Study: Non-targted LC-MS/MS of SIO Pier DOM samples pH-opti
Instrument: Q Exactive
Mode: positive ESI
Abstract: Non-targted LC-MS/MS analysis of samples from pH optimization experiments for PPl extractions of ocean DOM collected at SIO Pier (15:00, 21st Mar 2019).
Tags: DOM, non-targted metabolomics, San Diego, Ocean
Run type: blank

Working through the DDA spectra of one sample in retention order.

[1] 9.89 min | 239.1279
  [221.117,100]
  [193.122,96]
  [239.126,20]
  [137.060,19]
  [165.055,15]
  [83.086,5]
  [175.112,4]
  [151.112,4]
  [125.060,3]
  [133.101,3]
Likely formula C13H18O4 ([M+H]+, ion C13H19O4+). Estimated probability 0.98.
Fragment ions: 239.126 = C13H19O4+ precursor; 221.117 = C13H17O3+; 193.122 = C12H17O2+; 165.055 = C9H9O3+; 137.060 = C8H9O2+; 83.086 = C6H11+

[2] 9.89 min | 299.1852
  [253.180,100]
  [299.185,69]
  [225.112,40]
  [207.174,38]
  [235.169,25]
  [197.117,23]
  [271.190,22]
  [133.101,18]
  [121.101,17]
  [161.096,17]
Composition C16H27O5+; not identified further. Estimated probability 0.96.
Fragment ions: 299.185 = C16H27O5+ precursor; 271.190 = C15H27O4+; 253.180 = C15H25O3+; 235.169 = C15H23O2+; 225.112 = C12H17O4+; 207.174 = C14H23O+; 197.117 = C11H17O3+; 161.096 = C11H13O+; 133.101 = C10H13+; 121.101 = C9H13+

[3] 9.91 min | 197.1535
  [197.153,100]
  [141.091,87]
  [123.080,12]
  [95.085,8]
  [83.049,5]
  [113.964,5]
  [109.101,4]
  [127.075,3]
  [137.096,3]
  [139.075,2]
Composition C12H21O2+; not identified further. Estimated probability 1.00.
Fragment ions: 197.153 = C12H21O2+ precursor; 141.091 = C8H13O2+; 109.101 = C8H13+; 95.085 = C7H11+; 83.049 = C5H7O+

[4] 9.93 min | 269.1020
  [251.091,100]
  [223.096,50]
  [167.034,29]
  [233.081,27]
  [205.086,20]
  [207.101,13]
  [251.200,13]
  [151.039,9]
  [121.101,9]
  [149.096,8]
Composition C13H17O6+; not identified further. Estimated probability 1.00.
Fragment ions: 251.091 = C13H15O5+; 233.081 = C13H13O4+; 223.096 = C12H15O4+; 207.101 = C12H15O3+; 205.086 = C12H13O3+; 167.034 = C8H7O4+; 151.039 = C8H7O3+; 149.096 = C10H13O+; 121.101 = C9H13+

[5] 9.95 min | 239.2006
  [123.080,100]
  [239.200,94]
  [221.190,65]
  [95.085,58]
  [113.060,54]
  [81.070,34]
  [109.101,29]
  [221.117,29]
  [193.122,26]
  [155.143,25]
Composition C15H27O2+; not identified further. Estimated probability 1.00.
Fragment ions: 239.200 = C15H27O2+ precursor; 221.190 = C15H25O+; 155.143 = C10H19O+; 113.060 = C6H9O2+; 109.101 = C8H13+; 95.085 = C7H11+; 81.070 = C6H9+

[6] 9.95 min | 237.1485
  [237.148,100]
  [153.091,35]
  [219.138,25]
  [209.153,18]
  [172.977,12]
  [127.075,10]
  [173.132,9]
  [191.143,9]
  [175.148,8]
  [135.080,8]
Composition C14H21O3+; not identified further. Estimated probability 1.00.
Fragment ions: 237.148 = C14H21O3+ precursor; 219.138 = C14H19O2+; 209.153 = C13H21O2+; 191.143 = C13H19O+; 175.148 = C13H19+; 173.132 = C13H17+; 153.091 = C9H13O2+; 135.080 = C9H11O+; 127.075 = C7H11O2+

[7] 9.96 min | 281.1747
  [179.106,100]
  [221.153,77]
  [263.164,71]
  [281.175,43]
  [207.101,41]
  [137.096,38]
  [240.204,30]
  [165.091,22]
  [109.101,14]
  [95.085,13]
Composition C16H25O4+; not identified further. Estimated probability 1.00.
Fragment ions: 281.175 = C16H25O4+ precursor; 263.164 = C16H23O3+; 221.153 = C14H21O2+; 207.101 = C12H15O3+; 179.106 = C11H15O2+; 165.091 = C10H13O2+; 137.096 = C9H13O+; 109.101 = C8H13+; 95.085 = C7H11+

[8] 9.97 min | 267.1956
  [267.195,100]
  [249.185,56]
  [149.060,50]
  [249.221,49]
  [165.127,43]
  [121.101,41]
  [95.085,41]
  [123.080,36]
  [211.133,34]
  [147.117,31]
Composition C16H27O3+; not identified further. Estimated probability 1.00.
Fragment ions: 267.195 = C16H27O3+ precursor; 249.185 = C16H25O2+; 211.133 = C12H19O3+; 165.127 = C11H17O+; 147.117 = C11H15+; 121.101 = C9H13+; 95.085 = C7H11+

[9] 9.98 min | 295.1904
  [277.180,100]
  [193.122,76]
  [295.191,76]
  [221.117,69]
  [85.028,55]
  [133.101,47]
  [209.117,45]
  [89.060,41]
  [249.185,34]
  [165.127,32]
Likely formula C17H26O4 ([M+H]+, ion C17H27O4+). Estimated probability 0.78.
Fragment ions: 295.191 = C17H27O4+ precursor; 277.180 = C17H25O3+; 249.185 = C16H25O2+; 221.117 = C13H17O3+; 209.117 = C12H17O3+; 193.122 = C12H17O2+; 165.127 = C11H17O+; 133.101 = C10H13+; 85.028 = C4H5O2+

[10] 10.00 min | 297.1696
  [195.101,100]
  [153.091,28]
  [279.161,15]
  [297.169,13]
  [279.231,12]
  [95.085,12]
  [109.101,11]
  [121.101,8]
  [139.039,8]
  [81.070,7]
Likely formula C16H24O5 ([M+H]+, ion C16H25O5+). Estimated probability 0.86.
Fragment ions: 297.169 = C16H25O5+ precursor; 195.101 = C11H15O3+; 153.091 = C9H13O2+; 139.039 = C7H7O3+; 121.101 = C9H13+; 109.101 = C8H13+; 95.085 = C7H11+; 81.070 = C6H9+

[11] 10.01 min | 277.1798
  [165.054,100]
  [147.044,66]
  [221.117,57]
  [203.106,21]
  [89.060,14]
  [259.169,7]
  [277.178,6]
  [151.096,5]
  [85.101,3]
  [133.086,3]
Composition C17H25O3+; not identified further. Estimated probability 1.00.
Fragment ions: 277.178 = C17H25O3+ precursor; 259.169 = C17H23O2+; 221.117 = C13H17O3+; 203.106 = C13H15O2+; 165.054 = C9H9O3+; 147.044 = C9H7O2+

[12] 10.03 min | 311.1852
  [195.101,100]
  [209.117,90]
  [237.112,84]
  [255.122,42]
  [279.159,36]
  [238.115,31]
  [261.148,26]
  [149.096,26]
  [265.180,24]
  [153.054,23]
Composition C17H27O5+; not identified further. Estimated probability 0.98.
Fragment ions: 279.159 = C16H23O4+; 265.180 = C16H25O3+; 261.148 = C16H21O3+; 255.122 = C13H19O5+; 237.112 = C13H17O4+; 209.117 = C12H17O3+; 195.101 = C11H15O3+; 153.054 = C8H9O3+; 149.096 = C10H13O+

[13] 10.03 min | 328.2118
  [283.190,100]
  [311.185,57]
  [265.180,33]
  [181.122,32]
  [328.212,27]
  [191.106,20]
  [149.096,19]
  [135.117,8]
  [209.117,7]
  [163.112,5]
Likely formula C17H26O5 ([M+NH4]+, ion C17H30NO5+). Estimated probability 0.93.
Fragment ions: 328.212 = C17H30NO5+ precursor; 311.185 = C17H27O5+; 283.190 = C16H27O4+; 265.180 = C16H25O3+; 209.117 = C12H17O3+; 181.122 = C11H17O2+; 163.112 = C11H15O+; 149.096 = C10H13O+; 135.117 = C10H15+

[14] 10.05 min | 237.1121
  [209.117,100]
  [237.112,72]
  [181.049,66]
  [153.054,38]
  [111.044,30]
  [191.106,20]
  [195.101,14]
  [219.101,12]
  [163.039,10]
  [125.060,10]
Composition C13H17O4+; not identified further. Estimated probability 0.99.
Fragment ions: 237.112 = C13H17O4+ precursor; 219.101 = C13H15O3+; 209.117 = C12H17O3+; 195.101 = C11H15O3+; 191.106 = C12H15O2+; 181.049 = C9H9O4+; 163.039 = C9H7O3+; 153.054 = C8H9O3+; 125.060 = C7H9O2+; 111.044 = C6H7O2+

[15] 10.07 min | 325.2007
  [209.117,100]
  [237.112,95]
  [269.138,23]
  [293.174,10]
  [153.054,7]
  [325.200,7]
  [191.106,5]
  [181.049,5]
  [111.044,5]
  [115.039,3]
Best ion formula, uncertain: C18H29O5+. Estimated probability 0.84.
Fragment ions: 325.200 = C18H29O5+ precursor; 293.174 = C17H25O4+; 269.138 = C14H21O5+; 237.112 = C13H17O4+; 209.117 = C12H17O3+; 191.106 = C12H15O2+; 181.049 = C9H9O4+; 153.054 = C8H9O3+; 111.044 = C6H7O2+

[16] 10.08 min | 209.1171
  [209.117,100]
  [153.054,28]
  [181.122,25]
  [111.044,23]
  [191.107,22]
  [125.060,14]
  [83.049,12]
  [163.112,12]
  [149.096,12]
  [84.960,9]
Composition C12H17O3+; not identified further. Estimated probability 1.00. Possibly an in-source product of 12.
Fragment ions: 209.117 = C12H17O3+ precursor; 191.107 = C12H15O2+; 181.122 = C11H17O2+; 163.112 = C11H15O+; 153.054 = C8H9O3+; 149.096 = C10H13O+; 125.060 = C7H9O2+; 111.044 = C6H7O2+; 83.049 = C5H7O+

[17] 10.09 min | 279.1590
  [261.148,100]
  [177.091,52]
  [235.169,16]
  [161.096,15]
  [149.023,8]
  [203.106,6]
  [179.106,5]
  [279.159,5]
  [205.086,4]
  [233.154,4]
Composition C16H23O4+; not identified further. Estimated probability 1.00. Co-elutes with 12, which gives this ion as a fragment: possibly formed in the source.
Fragment ions: 279.159 = C16H23O4+ precursor; 261.148 = C16H21O3+; 235.169 = C15H23O2+; 233.154 = C15H21O2+; 205.086 = C12H13O3+; 203.106 = C13H15O2+; 179.106 = C11H15O2+; 177.091 = C11H13O2+; 161.096 = C11H13O+; 149.023 = C8H5O3+

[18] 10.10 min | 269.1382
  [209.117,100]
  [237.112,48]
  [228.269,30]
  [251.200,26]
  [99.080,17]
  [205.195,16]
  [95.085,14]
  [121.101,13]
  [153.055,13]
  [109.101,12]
Likely formula C14H20O5 ([M+H]+, ion C14H21O5+). Estimated probability 0.94.
Fragment ions: 237.112 = C13H17O4+; 209.117 = C12H17O3+; 153.055 = C8H9O3+; 121.101 = C9H13+; 109.101 = C8H13+; 99.080 = C6H11O+; 95.085 = C7H11+

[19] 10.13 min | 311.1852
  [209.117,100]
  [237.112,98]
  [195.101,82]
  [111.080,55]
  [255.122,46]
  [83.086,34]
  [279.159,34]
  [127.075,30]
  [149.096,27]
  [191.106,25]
Composition C17H27O5+; not identified further. Estimated probability 0.97.
Fragment ions: 279.159 = C16H23O4+; 255.122 = C13H19O5+; 237.112 = C13H17O4+; 209.117 = C12H17O3+; 195.101 = C11H15O3+; 191.106 = C12H15O2+; 149.096 = C10H13O+; 127.075 = C7H11O2+; 111.080 = C7H11O+; 83.086 = C6H11+

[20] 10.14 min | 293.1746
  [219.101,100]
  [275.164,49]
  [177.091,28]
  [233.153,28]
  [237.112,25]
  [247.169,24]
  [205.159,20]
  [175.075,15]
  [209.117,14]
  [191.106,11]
Composition C17H25O4+; not identified further. Estimated probability 0.97.
Fragment ions: 275.164 = C17H23O3+; 247.169 = C16H23O2+; 237.112 = C13H17O4+; 233.153 = C15H21O2+; 219.101 = C13H15O3+; 209.117 = C12H17O3+; 205.159 = C14H21O+; 191.106 = C12H15O2+; 177.091 = C11H13O2+; 175.075 = C11H11O2+

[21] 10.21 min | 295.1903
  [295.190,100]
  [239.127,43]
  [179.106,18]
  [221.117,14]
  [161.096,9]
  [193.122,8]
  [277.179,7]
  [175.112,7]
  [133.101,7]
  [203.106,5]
Likely formula C17H26O4 ([M+H]+, ion C17H27O4+). Estimated probability 0.82.
Fragment ions: 295.190 = C17H27O4+ precursor; 277.179 = C17H25O3+; 239.127 = C13H19O4+; 221.117 = C13H17O3+; 193.122 = C12H17O2+; 179.106 = C11H15O2+; 175.112 = C12H15O+; 161.096 = C11H13O+; 133.101 = C10H13+
Possible structures for C17H26O4 [M+H]+ (probability): CC(C)COC(=O)C1C2CC3C1OC(=O)C3(C)C2C(C)C: 0.05; CC(C)COC(=O)C1C2CC3C(C(=O)OC31C)C2C(C)C: 0.04; CC(C)CC12CCC3C(C)CCC4CC(=O)OC(O1)C43O2: 0.04; none of these: 0.87

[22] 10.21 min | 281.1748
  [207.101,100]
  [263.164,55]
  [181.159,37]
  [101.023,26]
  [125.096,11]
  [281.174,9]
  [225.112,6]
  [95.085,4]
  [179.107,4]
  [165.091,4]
Composition C16H25O4+; not identified further. Estimated probability 1.00.
Fragment ions: 281.174 = C16H25O4+ precursor; 263.164 = C16H23O3+; 225.112 = C12H17O4+; 207.101 = C12H15O3+; 181.159 = C12H21O+; 179.107 = C11H15O2+; 125.096 = C8H13O+; 101.023 = C4H5O3+; 95.085 = C7H11+

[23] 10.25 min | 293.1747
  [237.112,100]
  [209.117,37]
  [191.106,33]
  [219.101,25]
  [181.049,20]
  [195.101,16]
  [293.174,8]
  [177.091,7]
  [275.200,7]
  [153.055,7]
Likely formula C17H24O4 ([M+H]+, ion C17H25O4+). Estimated probability 0.80.
Fragment ions: 293.174 = C17H25O4+ precursor; 237.112 = C13H17O4+; 219.101 = C13H15O3+; 209.117 = C12H17O3+; 195.101 = C11H15O3+; 191.106 = C12H15O2+; 181.049 = C9H9O4+; 177.091 = C11H13O2+; 153.055 = C8H9O3+

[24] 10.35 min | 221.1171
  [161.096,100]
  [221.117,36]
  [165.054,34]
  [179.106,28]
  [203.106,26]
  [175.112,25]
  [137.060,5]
Composition C13H17O3+; not identified further. Estimated probability 1.00.
Fragment ions: 221.117 = C13H17O3+ precursor; 203.106 = C13H15O2+; 179.106 = C11H15O2+; 175.112 = C12H15O+; 165.054 = C9H9O3+; 161.096 = C11H13O+; 137.060 = C8H9O2+

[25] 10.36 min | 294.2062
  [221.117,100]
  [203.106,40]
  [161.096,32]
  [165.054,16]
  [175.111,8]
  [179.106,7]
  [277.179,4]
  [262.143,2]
Composition C17H28NO3+; not identified further. Estimated probability 1.00.
Fragment ions: 277.179 = C17H25O3+; 221.117 = C13H17O3+; 179.106 = C11H15O2+; 175.111 = C12H15O+; 165.054 = C9H9O3+; 161.096 = C11H13O+

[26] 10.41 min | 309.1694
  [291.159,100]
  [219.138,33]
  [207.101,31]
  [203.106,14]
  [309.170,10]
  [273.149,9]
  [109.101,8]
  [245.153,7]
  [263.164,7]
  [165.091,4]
Likely formula C17H24O5 ([M+H]+, ion C17H25O5+). Estimated probability 0.83.
Fragment ions: 309.170 = C17H25O5+ precursor; 291.159 = C17H23O4+; 273.149 = C17H21O3+; 263.164 = C16H23O3+; 245.153 = C16H21O2+; 219.138 = C14H19O2+; 207.101 = C12H15O3+; 203.106 = C13H15O2+; 165.091 = C10H13O2+; 109.101 = C8H13+
Possible structures for C17H24O5 [M+H]+ (probability): COC1=C(C)C2(O)C(C)C(=O)OC3CCC(C)C(C1=O)C32C: 0.06; CC1(C)C(=O)C2=CC3(CCCCC3)OOC2(O)C(C)(C)C1=O: 0.04; none of these: 0.90

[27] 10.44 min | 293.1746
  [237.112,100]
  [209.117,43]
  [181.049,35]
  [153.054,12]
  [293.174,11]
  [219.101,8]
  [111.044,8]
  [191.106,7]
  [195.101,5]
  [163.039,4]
Composition C17H25O4+; not identified further. Estimated probability 0.99.
Fragment ions: 293.174 = C17H25O4+ precursor; 237.112 = C13H17O4+; 219.101 = C13H15O3+; 209.117 = C12H17O3+; 195.101 = C11H15O3+; 191.106 = C12H15O2+; 181.049 = C9H9O4+; 163.039 = C9H7O3+; 153.054 = C8H9O3+; 111.044 = C6H7O2+

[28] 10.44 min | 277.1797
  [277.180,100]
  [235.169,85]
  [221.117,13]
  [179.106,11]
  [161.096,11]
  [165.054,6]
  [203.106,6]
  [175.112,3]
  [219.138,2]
Composition C17H25O3+; not identified further. Estimated probability 1.00.
Fragment ions: 277.180 = C17H25O3+ precursor; 235.169 = C15H23O2+; 221.117 = C13H17O3+; 203.106 = C13H15O2+; 179.106 = C11H15O2+; 165.054 = C9H9O3+; 161.096 = C11H13O+

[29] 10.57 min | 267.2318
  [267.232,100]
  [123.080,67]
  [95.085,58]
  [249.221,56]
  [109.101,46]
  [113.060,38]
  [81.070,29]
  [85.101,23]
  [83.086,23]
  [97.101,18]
Composition C17H31O2+; not identified further. Estimated probability 1.00.
Fragment ions: 267.232 = C17H31O2+ precursor; 249.221 = C17H29O+; 113.060 = C6H9O2+; 109.101 = C8H13+; 97.101 = C7H13+; 95.085 = C7H11+; 85.101 = C6H13+; 83.086 = C6H11+; 81.070 = C6H9+

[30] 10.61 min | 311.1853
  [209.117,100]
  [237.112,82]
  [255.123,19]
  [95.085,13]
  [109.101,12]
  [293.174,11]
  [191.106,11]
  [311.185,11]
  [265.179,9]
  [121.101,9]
Composition C17H27O5+; not identified further. Estimated probability 0.97.
Fragment ions: 311.185 = C17H27O5+ precursor; 293.174 = C17H25O4+; 265.179 = C16H25O3+; 255.123 = C13H19O5+; 237.112 = C13H17O4+; 209.117 = C12H17O3+; 191.106 = C12H15O2+; 121.101 = C9H13+; 109.101 = C8H13+; 95.085 = C7H11+

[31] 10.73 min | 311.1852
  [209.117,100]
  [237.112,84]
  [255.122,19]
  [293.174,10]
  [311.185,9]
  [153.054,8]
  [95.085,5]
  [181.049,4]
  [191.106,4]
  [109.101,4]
Best ion formula, uncertain: C17H27O5+. Estimated probability 0.83.
Fragment ions: 311.185 = C17H27O5+ precursor; 293.174 = C17H25O4+; 255.122 = C13H19O5+; 237.112 = C13H17O4+; 209.117 = C12H17O3+; 191.106 = C12H15O2+; 181.049 = C9H9O4+; 153.054 = C8H9O3+; 95.085 = C7H11+

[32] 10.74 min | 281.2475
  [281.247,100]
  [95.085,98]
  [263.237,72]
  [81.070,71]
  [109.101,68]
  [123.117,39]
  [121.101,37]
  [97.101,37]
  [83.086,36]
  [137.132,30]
Composition C18H33O2+; not identified further. Likely class: Fatty Acyls. Estimated probability 1.00.
Fragment ions: 281.247 = C18H33O2+ precursor; 263.237 = C18H31O+; 137.132 = C10H17+; 123.117 = C9H15+; 121.101 = C9H13+; 109.101 = C8H13+; 97.101 = C7H13+; 95.085 = C7H11+; 83.086 = C6H11+; 81.070 = C6H9+

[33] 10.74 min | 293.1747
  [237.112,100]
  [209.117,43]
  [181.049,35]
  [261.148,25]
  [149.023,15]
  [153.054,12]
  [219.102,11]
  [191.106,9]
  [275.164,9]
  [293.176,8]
Composition C17H25O4+; not identified further. Estimated probability 0.99.
Fragment ions: 293.176 = C17H25O4+ precursor; 275.164 = C17H23O3+; 261.148 = C16H21O3+; 237.112 = C13H17O4+; 219.102 = C13H15O3+; 209.117 = C12H17O3+; 191.106 = C12H15O2+; 181.049 = C9H9O4+; 153.054 = C8H9O3+; 149.023 = C8H5O3+

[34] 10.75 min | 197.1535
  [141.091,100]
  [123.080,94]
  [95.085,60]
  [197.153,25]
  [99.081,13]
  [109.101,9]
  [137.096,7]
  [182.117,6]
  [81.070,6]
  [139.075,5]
Composition C12H21O2+; not identified further. Estimated probability 1.00.
Fragment ions: 197.153 = C12H21O2+ precursor; 141.091 = C8H13O2+; 139.075 = C8H11O2+; 137.096 = C9H13O+; 109.101 = C8H13+; 99.081 = C6H11O+; 95.085 = C7H11+; 81.070 = C6H9+

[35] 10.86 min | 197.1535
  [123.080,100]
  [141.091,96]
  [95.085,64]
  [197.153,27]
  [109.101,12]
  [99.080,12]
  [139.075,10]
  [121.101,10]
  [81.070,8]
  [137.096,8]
Composition C12H21O2+; not identified further. Estimated probability 1.00.
Fragment ions: 197.153 = C12H21O2+ precursor; 141.091 = C8H13O2+; 139.075 = C8H11O2+; 137.096 = C9H13O+; 121.101 = C9H13+; 109.101 = C8H13+; 99.080 = C6H11O+; 95.085 = C7H11+; 81.070 = C6H9+

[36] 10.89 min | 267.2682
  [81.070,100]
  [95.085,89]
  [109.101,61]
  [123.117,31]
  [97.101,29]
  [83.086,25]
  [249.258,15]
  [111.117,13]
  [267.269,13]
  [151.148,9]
Composition C18H35O+; not identified further. Estimated probability 1.00.
Fragment ions: 267.269 = C18H35O+ precursor; 249.258 = C18H33+; 151.148 = C11H19+; 123.117 = C9H15+; 111.117 = C8H15+; 109.101 = C8H13+; 97.101 = C7H13+; 95.085 = C7H11+; 83.086 = C6H11+; 81.070 = C6H9+

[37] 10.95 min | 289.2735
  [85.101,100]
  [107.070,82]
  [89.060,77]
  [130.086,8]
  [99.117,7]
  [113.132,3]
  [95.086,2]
Likely formula C17H36O3 ([M+H]+, ion C17H37O3+). Estimated probability 0.98.
Fragment ions: 107.070 = C4H11O3+; 99.117 = C7H15+; 85.101 = C6H13+
Possible structures for C17H36O3 [M+H]+ (probability): 2-(2-tridecoxyethoxy)ethanol, CCCCCCCCCCCCCOCCOCCO: 0.10; none of these: 0.90

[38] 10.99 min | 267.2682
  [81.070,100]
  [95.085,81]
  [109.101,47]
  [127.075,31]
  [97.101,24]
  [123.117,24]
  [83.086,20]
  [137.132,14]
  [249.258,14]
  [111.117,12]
Composition C18H35O+; not identified further. Estimated probability 1.00.
Fragment ions: 249.258 = C18H33+; 137.132 = C10H17+; 123.117 = C9H15+; 111.117 = C8H15+; 109.101 = C8H13+; 97.101 = C7H13+; 95.085 = C7H11+; 83.086 = C6H11+; 81.070 = C6H9+
